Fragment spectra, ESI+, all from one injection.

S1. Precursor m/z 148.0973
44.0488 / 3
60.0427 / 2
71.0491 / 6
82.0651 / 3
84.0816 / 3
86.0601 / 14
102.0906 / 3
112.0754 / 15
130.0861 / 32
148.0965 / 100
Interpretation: Composition C6H14NO3+; not identified further. Likely class: Piperidines. Observed at 16.3 min.
Assigned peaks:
- 44.0488: C2H6N+ loss of C4H8O3
- 71.0491: C4H7O+ loss of C2H7NO2
- 82.0651: C5H8N+ loss of CH6O3
- 86.0601: C4H8NO+ loss of C2H6O2
- 102.0906: C5H12NO+ loss of CH2O2
- 112.0754: C6H10NO+ loss of 2 H2O
- 130.0861: C6H12NO2+ loss of H2O
- 148.0965: C6H14NO3+ precursor

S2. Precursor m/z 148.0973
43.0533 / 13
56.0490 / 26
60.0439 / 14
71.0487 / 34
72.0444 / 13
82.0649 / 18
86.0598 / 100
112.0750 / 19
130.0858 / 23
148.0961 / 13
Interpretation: Composition C6H14NO3+; not identified further. Observed at 16.3 min.
Assigned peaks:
- 43.0533: C3H7+ loss of C3H7NO3
- 56.0490: C3H6N+ loss of C3H8O3
- 60.0439: C2H6NO+ loss of C4H8O2
- 71.0487: C4H7O+ loss of C2H7NO2
- 72.0444: C3H6NO+ loss of C3H8O2
- 82.0649: C5H8N+ loss of CH6O3
- 86.0598: C4H8NO+ loss of C2H6O2
- 112.0750: C6H10NO+ loss of 2 H2O
- 130.0858: C6H12NO2+ loss of H2O
- 148.0961: C6H14NO3+ precursor

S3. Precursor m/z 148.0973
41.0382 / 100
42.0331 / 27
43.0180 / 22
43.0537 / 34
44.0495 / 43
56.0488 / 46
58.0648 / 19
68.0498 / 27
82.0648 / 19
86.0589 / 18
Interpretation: [M+H]+ of C6H13NO3. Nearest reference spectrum Fagomine, OCC1NCCC(O)C1O; the fit is partial, so an isomer is as likely. (Piperidines). Observed at 16.3 min.
Assigned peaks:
- 41.0382: C3H5+ loss of C3H9NO3
- 42.0331: C2H4N+ loss of C4H10O3
- 43.0180: C2H3O+ loss of C4H11NO2
- 43.0537: C3H7+ loss of C3H7NO3
- 44.0495: C2H6N+ loss of C4H8O3
- 56.0488: C3H6N+ loss of C3H8O3
- 58.0648: C3H8N+ loss of C3H6O3
- 68.0498: C4H6N+ loss of C2H8O3
- 82.0648: C5H8N+ loss of CH6O3

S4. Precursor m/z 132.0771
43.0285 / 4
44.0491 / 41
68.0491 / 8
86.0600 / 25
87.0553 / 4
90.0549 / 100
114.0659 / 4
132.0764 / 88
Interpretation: [M+H]+ of Creatine (C4H9N3O2); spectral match. CN(CC(=O)O)C(=N)N. Class: Carboxylic acids and derivatives. Observed at 16.3 min.
Assigned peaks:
- 44.0491: C2H6N+ loss of C2H4N2O2
- 87.0553: C3H7N2O+ loss of CH3NO
- 90.0549: C3H8NO2+ loss of CH2N2
- 114.0659: C4H8N3O+ loss of H2O
- 132.0764: C4H10N3O2+ precursor

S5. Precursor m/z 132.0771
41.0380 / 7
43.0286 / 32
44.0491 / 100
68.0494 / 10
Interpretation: Ion C4H10N3O2+, likely [M+H]+ of C4H9N3O2; structure open. Likely class: Carboxylic acids and derivatives. Observed at 16.4 min.
Possible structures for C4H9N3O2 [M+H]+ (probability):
- Creatine, CN(CC(=O)O)C(=N)N, p=0.39
- other, p=0.61
Assigned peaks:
- 41.0380: C3H5+ loss of CH5N3O2
- 44.0491: C2H6N+ loss of C2H4N2O2

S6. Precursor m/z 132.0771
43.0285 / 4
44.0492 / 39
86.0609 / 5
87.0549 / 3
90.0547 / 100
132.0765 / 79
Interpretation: C4H9N3O2, seen as [M+H]+. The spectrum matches Creatine, CN(CC(=O)O)C(=N)N (MSI level 2). Class: Organic acids and derivatives / Carboxylic acids and derivatives. Observed at 16.4 min.
Assigned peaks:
- 44.0492: C2H6N+ loss of C2H4N2O2
- 87.0549: C3H7N2O+ loss of CH3NO
- 90.0547: C3H8NO2+ loss of CH2N2
- 132.0765: C4H10N3O2+ precursor

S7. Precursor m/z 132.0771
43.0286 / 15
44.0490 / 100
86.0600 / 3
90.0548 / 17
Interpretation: [M+H]+, C4H9N3O2, CN(CC(=O)O)C(=N)N, Creatine [level 2]. Compound class: Organic acids and derivatives / Carboxylic acids and derivatives. Observed at 16.4 min.
Assigned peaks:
- 44.0490: C2H6N+ loss of C2H4N2O2
- 90.0548: C3H8NO2+ loss of CH2N2

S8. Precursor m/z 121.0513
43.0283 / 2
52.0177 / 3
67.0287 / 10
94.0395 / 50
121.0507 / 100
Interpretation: Putatively Purine (C5H4N4, [M+H]+): c1ncc2nc[nH]c2n1. Belongs to Organoheterocyclic compounds > Imidazopyrimidines. Observed at 16.4 min.
Assigned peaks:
- 52.0177: C3H2N+ loss of C2H3N3
- 67.0287: C3H3N2+ loss of C2H2N2
- 94.0395: C4H4N3+ loss of HCN
- 121.0507: C5H5N4+ precursor

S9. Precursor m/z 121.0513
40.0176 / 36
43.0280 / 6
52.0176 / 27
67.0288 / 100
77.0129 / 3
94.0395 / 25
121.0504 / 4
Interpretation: [M+H]+, C5H4N4, c1ncc2nc[nH]c2n1, Purine [level 2]. Belongs to Imidazopyrimidines. Observed at 16.4 min.
Assigned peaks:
- 40.0176: C2H2N+ loss of C3H3N3
- 52.0176: C3H2N+ loss of C2H3N3
- 67.0288: C3H3N2+ loss of C2H2N2
- 94.0395: C4H4N3+ loss of HCN
- 121.0504: C5H5N4+ precursor

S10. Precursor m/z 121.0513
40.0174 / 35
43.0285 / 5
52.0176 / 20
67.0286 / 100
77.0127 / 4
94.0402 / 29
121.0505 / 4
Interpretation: C5H4N4, seen as [M+H]+. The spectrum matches Purine, c1ncc2nc[nH]c2n1 (MSI level 2). Compound class: Organoheterocyclic compounds > Imidazopyrimidines. Observed at 16.5 min.
Assigned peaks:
- 40.0174: C2H2N+ loss of C3H3N3
- 52.0176: C3H2N+ loss of C2H3N3
- 67.0286: C3H3N2+ loss of C2H2N2
- 94.0402: C4H4N3+ loss of HCN
- 121.0505: C5H5N4+ precursor

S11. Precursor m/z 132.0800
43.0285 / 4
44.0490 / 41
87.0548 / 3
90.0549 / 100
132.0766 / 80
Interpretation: Ion C4H10N3O2+, likely [M+H]+ of C4H9N3O2; structure open. Observed at 16.5 min.
Assigned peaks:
- 44.0490: C2H6N+ loss of C2H4N2O2
- 90.0549: C3H8NO2+ loss of CH2N2
- 132.0766: C4H10N3O2+ precursor

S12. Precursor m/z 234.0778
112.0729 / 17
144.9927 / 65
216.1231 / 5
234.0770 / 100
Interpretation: Ion C7H17NNaO4S+, likely [M+Na]+ of C7H17NO4S; structure open. Likely class: Organic sulfonic acids and derivatives. Observed at 16.8 min.
Possible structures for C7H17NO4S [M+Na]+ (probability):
- C[N+](C)(CCO)CCCS(=O)(=O)[O-], p=0.50
- other, p=0.50
Assigned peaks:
- 112.0729: C4H11NNaO+ loss of C3H6O3S
- 144.9927: C3H6NaO3S+ loss of C4H11NO
- 234.0770: C7H17NNaO4S+ precursor

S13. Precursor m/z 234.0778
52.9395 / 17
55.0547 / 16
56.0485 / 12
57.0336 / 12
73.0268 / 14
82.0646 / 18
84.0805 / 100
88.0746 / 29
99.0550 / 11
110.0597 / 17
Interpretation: Composition C7H17NNaO4S+; not identified further. This ion alone may not settle the call. Observed at 16.8 min.
Assigned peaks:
- 55.0547: C4H7+ loss of C3H10NNaO4S
- 56.0485: C3H6N+ loss of C4H11NaO4S
- 57.0336: C3H5O+ loss of C4H12NNaO3S
- 82.0646: C5H8N+ loss of C2H9NaO4S
- 84.0805: C5H10N+ loss of C2H7NaO4S
- 88.0746: C4H10NO+ loss of C3H7NaO3S
- 110.0597: C6H8NO+ loss of CH9NaO3S

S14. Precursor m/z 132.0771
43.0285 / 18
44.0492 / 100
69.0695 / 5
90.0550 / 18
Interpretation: [M+H]+ of C4H9N3O2: Creatine, CN(CC(=O)O)C(=N)N. Likely class: Carboxylic acids and derivatives. Observed at 16.9 min.
Possible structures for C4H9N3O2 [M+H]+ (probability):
- Creatine, CN(CC(=O)O)C(=N)N, p=0.91
- other, p=0.09
Assigned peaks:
- 44.0492: C2H6N+ loss of C2H4N2O2
- 90.0550: C3H8NO2+ loss of CH2N2

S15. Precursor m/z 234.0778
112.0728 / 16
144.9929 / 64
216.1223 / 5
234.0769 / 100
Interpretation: Ion C7H17NNaO4S+, likely [M+Na]+ of C7H17NO4S; structure open. Likely class: Organic sulfonic acids and derivatives. Observed at 16.9 min.
Possible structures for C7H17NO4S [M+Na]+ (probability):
- C[N+](C)(CCO)CCCS(=O)(=O)[O-], p=0.50
- other, p=0.50
Assigned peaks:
- 112.0728: C4H11NNaO+ loss of C3H6O3S
- 144.9929: C3H6NaO3S+ loss of C4H11NO
- 234.0769: C7H17NNaO4S+ precursor

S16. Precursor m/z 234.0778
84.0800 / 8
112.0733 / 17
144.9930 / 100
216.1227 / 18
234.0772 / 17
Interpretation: Ion C7H17NNaO4S+, likely [M+Na]+ of C7H17NO4S; structure open. Likely class: Organic sulfonic acids and derivatives. Observed at 16.9 min.
Possible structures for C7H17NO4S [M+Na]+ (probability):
- C[N+](C)(CCO)CCCS(=O)(=O)[O-], p=0.50
- other, p=0.50
Assigned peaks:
- 84.0800: C5H10N+ loss of C2H7NaO4S
- 112.0733: C4H11NNaO+ loss of C3H6O3S
- 144.9930: C3H6NaO3S+ loss of C4H11NO
- 234.0772: C7H17NNaO4S+ precursor

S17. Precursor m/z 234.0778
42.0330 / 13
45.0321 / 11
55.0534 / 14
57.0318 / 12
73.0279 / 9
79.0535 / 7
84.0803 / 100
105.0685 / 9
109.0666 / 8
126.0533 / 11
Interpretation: Composition C7H17NNaO4S+; not identified further. This ion alone may not settle the call. Observed at 16.9 min.
Assigned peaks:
- 42.0330: C2H4N+ loss of C5H13NaO4S
- 55.0534: C4H7+ loss of C3H10NNaO4S
- 73.0279: C3H5O2+ loss of C4H12NNaO2S
- 79.0535: C6H7+ loss of CH10NNaO4S
- 84.0803: C5H10N+ loss of C2H7NaO4S

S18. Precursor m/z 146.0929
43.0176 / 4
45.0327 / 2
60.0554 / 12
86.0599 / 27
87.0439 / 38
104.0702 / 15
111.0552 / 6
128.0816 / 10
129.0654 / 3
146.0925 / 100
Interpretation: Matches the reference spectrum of 4-guanidinobutanoic acid. Formula C5H11N3O2, ion [M+H]+, structure C(CNC(=N)N)CC(=O)O. Isomers are not excluded. Belongs to Carboxylic acids and derivatives. Observed at 16.9 min.
Assigned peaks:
- 43.0176: C2H3O+ loss of C3H9N3O
- 45.0327: C2H5O+ loss of C3H7N3O
- 86.0599: C4H8NO+ loss of CH4N2O
- 87.0439: C4H7O2+ (piece *CCCC(=O)O)
- 104.0702: C4H10NO2+ loss of CH2N2
- 111.0552: C5H7N2O+ loss of H2O + NH3
- 128.0816: C5H10N3O+ loss of H2O
- 129.0654: C5H9N2O2+ loss of NH3
- 146.0925: C5H12N3O2+ precursor

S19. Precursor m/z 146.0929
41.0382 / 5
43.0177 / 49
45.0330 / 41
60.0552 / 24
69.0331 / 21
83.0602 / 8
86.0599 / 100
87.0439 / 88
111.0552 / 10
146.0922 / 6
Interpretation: 4-guanidinobutanoic acid, C5H11N3O2, [M+H]+, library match (level 2). SMILES C(CNC(=N)N)CC(=O)O. Compound class: Carboxylic acids and derivatives. Observed at 16.9 min.
Assigned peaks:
- 41.0382: C3H5+ loss of C2H7N3O2
- 43.0177: C2H3O+ loss of C3H9N3O
- 45.0330: C2H5O+ loss of C3H7N3O
- 69.0331: C4H5O+ loss of CH7N3O
- 83.0602: C4H7N2+ loss of CH5NO2
- 86.0599: C4H8NO+ loss of CH4N2O
- 87.0439: C4H7O2+ (piece *CCCC(=O)O)
- 111.0552: C5H7N2O+ loss of H2O + NH3
- 146.0922: C5H12N3O2+ precursor

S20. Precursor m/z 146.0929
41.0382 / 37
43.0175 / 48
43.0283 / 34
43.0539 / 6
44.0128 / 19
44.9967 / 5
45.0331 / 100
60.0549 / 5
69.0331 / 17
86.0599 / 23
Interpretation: [M+H]+ of 4-guanidinobutanoic acid (C5H11N3O2); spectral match. N=C(N)NCCCC(=O)O. Class: Organic acids and derivatives / Carboxylic acids and derivatives. Observed at 16.9 min.
Assigned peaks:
- 41.0382: C3H5+ loss of C2H7N3O2
- 43.0175: C2H3O+ loss of C3H9N3O
- 43.0539: C3H7+ loss of C2H5N3O2
- 44.0128: CH2NO+ loss of C4H10N2O
- 44.9967: CHO2+ loss of C4H11N3
- 45.0331: C2H5O+ loss of C3H7N3O
- 69.0331: C4H5O+ loss of CH7N3O
- 86.0599: C4H8NO+ loss of CH4N2O

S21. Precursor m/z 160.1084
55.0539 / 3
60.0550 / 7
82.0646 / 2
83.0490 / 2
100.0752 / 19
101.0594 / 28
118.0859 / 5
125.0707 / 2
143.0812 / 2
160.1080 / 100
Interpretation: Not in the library, but it fragments like 4-guanidinobutanoic acid (N=C(N)NCCCC(=O)O) offset by +14.0157 = +CH2. So [M+H]+ of C6H13N3O2. Most simply one more CH2 (methylated form or homolog), position undetermined. The link is tentative. Observed at 16.9 min.
Assigned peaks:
- 55.0539: C4H7+ loss of C2H7N3O2
- 82.0646: C5H8N+ loss of CH6N2O2
- 83.0490: C5H7O+ loss of CH7N3O
- 100.0752: C5H10NO+ loss of CH4N2O
- 101.0594: C5H9O2+ loss of CH5N3
- 118.0859: C5H12NO2+ loss of CH2N2
- 125.0707: C6H9N2O+ loss of H2O + NH3
- 143.0812: C6H11N2O2+ loss of NH3
- 160.1080: C6H14N3O2+ precursor

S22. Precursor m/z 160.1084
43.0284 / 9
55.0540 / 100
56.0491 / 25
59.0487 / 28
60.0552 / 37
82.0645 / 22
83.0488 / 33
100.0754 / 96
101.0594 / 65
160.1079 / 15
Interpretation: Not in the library, but it fragments like 4-guanidinobutanoic acid (N=C(N)NCCCC(=O)O) offset by +14.0157 = +CH2. Ion C6H14N3O2+, neutral C6H13N3O2. Most simply one more CH2 (methylated form or homolog), position undetermined. The link is tentative. Observed at 16.9 min.
Assigned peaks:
- 55.0540: C4H7+ loss of C2H7N3O2
- 56.0491: C3H6N+ loss of C3H8N2O2
- 59.0487: C3H7O+ loss of C3H7N3O
- 82.0645: C5H8N+ loss of CH6N2O2
- 83.0488: C5H7O+ loss of CH7N3O
- 100.0754: C5H10NO+ loss of CH4N2O
- 101.0594: C5H9O2+ loss of CH5N3
- 160.1079: C6H14N3O2+ precursor

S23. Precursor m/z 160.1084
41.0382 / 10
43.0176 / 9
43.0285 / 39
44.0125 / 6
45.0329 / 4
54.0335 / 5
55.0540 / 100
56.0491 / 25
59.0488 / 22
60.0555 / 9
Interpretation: Ion C6H14N3O2+, likely [M+H]+ of C6H13N3O2; structure open. Observed at 16.9 min.
Possible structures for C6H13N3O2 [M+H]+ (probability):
- delta-guanidinovaleric acid, N=C(N)NCCCCC(=O)O, p=0.29
- other, p=0.71
Assigned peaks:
- 41.0382: C3H5+ loss of C3H9N3O2
- 43.0176: C2H3O+ loss of C4H11N3O
- 44.0125: CH2NO+ loss of C5H12N2O
- 45.0329: C2H5O+ loss of C4H9N3O
- 54.0335: C3H4N+ loss of C3H10N2O2
- 55.0540: C4H7+ loss of C2H7N3O2
- 56.0491: C3H6N+ loss of C3H8N2O2
- 59.0488: C3H7O+ loss of C3H7N3O

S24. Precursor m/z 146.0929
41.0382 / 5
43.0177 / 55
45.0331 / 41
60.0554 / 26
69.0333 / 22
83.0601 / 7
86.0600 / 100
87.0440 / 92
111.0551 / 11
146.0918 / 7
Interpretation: 4-guanidinobutanoic acid, C5H11N3O2, [M+H]+, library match (level 2). SMILES N=C(N)NCCCC(=O)O A positional isomer or stereoisomer could give the same spectrum. Belongs to Organic acids and derivatives / Carboxylic acids and derivatives. Observed at 17.0 min.
Assigned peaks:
- 41.0382: C3H5+ loss of C2H7N3O2
- 43.0177: C2H3O+ loss of C3H9N3O
- 45.0331: C2H5O+ loss of C3H7N3O
- 69.0333: C4H5O+ loss of CH7N3O
- 83.0601: C4H7N2+ loss of CH5NO2
- 86.0600: C4H8NO+ loss of CH4N2O
- 87.0440: C4H7O2+ (piece *CCCC(=O)O)
- 111.0551: C5H7N2O+ loss of H2O + NH3
- 146.0918: C5H12N3O2+ precursor

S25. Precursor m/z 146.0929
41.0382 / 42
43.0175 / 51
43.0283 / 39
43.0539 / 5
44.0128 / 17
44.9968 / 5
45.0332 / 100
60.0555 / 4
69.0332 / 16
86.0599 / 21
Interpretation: Level 2: 4-guanidinobutanoic acid | C5H11N3O2 | [M+H]+ | N=C(N)NCCCC(=O)O. Belongs to Organic acids and derivatives > Carboxylic acids and derivatives. Observed at 17.0 min.
Assigned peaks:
- 41.0382: C3H5+ loss of C2H7N3O2
- 43.0175: C2H3O+ loss of C3H9N3O
- 43.0539: C3H7+ loss of C2H5N3O2
- 44.0128: CH2NO+ loss of C4H10N2O
- 44.9968: CHO2+ loss of C4H11N3
- 45.0332: C2H5O+ loss of C3H7N3O
- 69.0332: C4H5O+ loss of CH7N3O
- 86.0599: C4H8NO+ loss of CH4N2O

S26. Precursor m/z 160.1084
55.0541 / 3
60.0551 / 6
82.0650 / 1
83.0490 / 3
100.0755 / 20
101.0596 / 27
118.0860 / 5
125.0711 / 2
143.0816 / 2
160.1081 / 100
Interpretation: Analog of 4-guanidinobutanoic acid (N=C(N)NCCCC(=O)O); mass difference +14.0157, +CH2. Formula C6H13N3O2, [M+H]+. Likely change: one more CH2 (methylated form or homolog). The scaffold is a hypothesis. Observed at 17.0 min.
Assigned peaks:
- 55.0541: C4H7+ loss of C2H7N3O2
- 82.0650: C5H8N+ loss of CH6N2O2
- 83.0490: C5H7O+ loss of CH7N3O
- 100.0755: C5H10NO+ loss of CH4N2O
- 101.0596: C5H9O2+ loss of CH5N3
- 118.0860: C5H12NO2+ loss of CH2N2
- 125.0711: C6H9N2O+ loss of H2O + NH3
- 143.0816: C6H11N2O2+ loss of NH3
- 160.1081: C6H14N3O2+ precursor

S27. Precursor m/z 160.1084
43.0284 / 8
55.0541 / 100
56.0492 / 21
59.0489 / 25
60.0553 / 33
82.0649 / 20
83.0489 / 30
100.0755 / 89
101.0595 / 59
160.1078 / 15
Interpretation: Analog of 4-guanidinobutanoic acid (N=C(N)NCCCC(=O)O); mass difference +14.0157, +CH2. That gives C6H13N3O2 ([M+H]+). Reads as one more CH2 (methylated form or homolog). The scaffold is a hypothesis. Observed at 17.0 min.
Assigned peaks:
- 55.0541: C4H7+ loss of C2H7N3O2
- 56.0492: C3H6N+ loss of C3H8N2O2
- 59.0489: C3H7O+ loss of C3H7N3O
- 82.0649: C5H8N+ loss of CH6N2O2
- 83.0489: C5H7O+ loss of CH7N3O
- 100.0755: C5H10NO+ loss of CH4N2O
- 101.0595: C5H9O2+ loss of CH5N3
- 160.1078: C6H14N3O2+ precursor

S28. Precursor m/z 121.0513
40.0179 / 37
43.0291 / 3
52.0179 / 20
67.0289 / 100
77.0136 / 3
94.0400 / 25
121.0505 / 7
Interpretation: [M+H]+, C5H4N4, c1ncc2nc[nH]c2n1, Purine [level 2] Isomers are not excluded. Belongs to Imidazopyrimidines. Observed at 17.0 min.
Assigned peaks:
- 40.0179: C2H2N+ loss of C3H3N3
- 52.0179: C3H2N+ loss of C2H3N3
- 67.0289: C3H3N2+ loss of C2H2N2
- 94.0400: C4H4N3+ loss of HCN
- 121.0505: C5H5N4+ precursor

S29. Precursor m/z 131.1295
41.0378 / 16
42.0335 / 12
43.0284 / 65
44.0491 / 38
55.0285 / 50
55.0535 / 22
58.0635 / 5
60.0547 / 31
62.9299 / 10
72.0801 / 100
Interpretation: [M+H]+, C5H14N4, N=C(N)NCCCCN, Agmatine [level 2]. (Organic nitrogen compounds > Organonitrogen compounds). Observed at 17.1 min.
Assigned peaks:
- 41.0378: C3H5+ loss of C2H10N4
- 44.0491: C2H6N+ loss of C3H9N3
- 55.0285: C2H3N2+ loss of C3H12N2
- 72.0801: C4H10N+ (piece *CCCCN)

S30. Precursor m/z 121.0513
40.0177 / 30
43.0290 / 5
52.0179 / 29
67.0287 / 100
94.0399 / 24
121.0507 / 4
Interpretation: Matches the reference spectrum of Purine. Formula C5H4N4, ion [M+H]+, structure c1ncc2nc[nH]c2n1. Compound class: Organoheterocyclic compounds > Imidazopyrimidines. Observed at 17.1 min.
Assigned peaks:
- 40.0177: C2H2N+ loss of C3H3N3
- 52.0179: C3H2N+ loss of C2H3N3
- 67.0287: C3H3N2+ loss of C2H2N2
- 94.0399: C4H4N3+ loss of HCN
- 121.0507: C5H5N4+ precursor

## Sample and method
Organism or sample type: Mus musculus
Instrument: Agilent 6545 series quadrupole
Mouse group: C
Treatment: naive, no treatment
Material: feces
Strain: C57BL/6
Time: day 0
Project: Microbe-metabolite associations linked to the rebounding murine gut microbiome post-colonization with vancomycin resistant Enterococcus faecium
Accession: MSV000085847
